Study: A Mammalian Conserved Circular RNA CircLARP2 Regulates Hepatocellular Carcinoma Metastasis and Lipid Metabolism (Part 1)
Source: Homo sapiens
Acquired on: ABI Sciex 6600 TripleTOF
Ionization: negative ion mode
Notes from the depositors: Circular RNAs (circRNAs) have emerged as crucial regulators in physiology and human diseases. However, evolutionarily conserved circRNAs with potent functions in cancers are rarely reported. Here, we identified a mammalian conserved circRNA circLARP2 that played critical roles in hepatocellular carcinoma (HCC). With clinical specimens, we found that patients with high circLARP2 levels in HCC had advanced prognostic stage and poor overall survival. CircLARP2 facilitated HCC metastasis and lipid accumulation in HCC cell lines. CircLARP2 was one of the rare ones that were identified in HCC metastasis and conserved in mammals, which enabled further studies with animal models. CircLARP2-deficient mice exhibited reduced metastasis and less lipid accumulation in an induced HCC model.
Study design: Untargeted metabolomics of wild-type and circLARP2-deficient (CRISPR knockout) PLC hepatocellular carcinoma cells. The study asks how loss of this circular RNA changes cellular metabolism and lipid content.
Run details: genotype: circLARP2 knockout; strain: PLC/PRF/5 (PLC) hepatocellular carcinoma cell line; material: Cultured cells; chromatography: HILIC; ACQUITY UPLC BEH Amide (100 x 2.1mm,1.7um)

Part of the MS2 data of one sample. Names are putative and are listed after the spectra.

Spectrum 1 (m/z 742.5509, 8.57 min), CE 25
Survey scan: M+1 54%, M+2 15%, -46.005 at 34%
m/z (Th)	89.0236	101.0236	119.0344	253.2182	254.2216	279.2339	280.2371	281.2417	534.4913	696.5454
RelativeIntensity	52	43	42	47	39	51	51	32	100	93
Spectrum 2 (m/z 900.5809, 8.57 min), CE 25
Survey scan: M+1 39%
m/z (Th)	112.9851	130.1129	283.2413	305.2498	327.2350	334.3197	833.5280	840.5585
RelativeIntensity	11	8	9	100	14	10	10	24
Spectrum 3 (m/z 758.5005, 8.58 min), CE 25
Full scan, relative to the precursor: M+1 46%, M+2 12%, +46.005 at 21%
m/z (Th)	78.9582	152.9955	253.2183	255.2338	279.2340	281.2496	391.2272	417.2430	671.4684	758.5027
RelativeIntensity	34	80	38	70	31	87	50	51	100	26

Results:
1 (742.5509): The ion is C41H76NO10-. Likely class: Sphingolipids. Confidence 0.93.
Peaks:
- 119.0344: C4H7O4-
- 253.2182: C16H29O2-
- 279.2339: C18H31O2-
- 534.4913: C34H64NO3-
- 696.5454: C40H74NO8-
2 (900.5809): phosphatidylcholine; PC 20:3_22:6; C50H82NO8P; [M+HCOO]-.
Peaks:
- 305.2498: C20H33O2-
- 840.5585: C49H79NO8P-
3 (758.5005): [M-H]- of PS 34:2, C40H74NO10P (rule-based lipid annotation).
Peaks:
- 152.9955: C3H6O5P-
- 253.2183: C16H29O2-
- 255.2338: C16H31O2-
- 279.2340: C18H31O2-
- 281.2496: C18H33O2-
- 391.2272: C19H36O6P-
- 417.2430: C21H38O6P-
- 671.4684: C37H68O8P-
- 758.5027: precursor
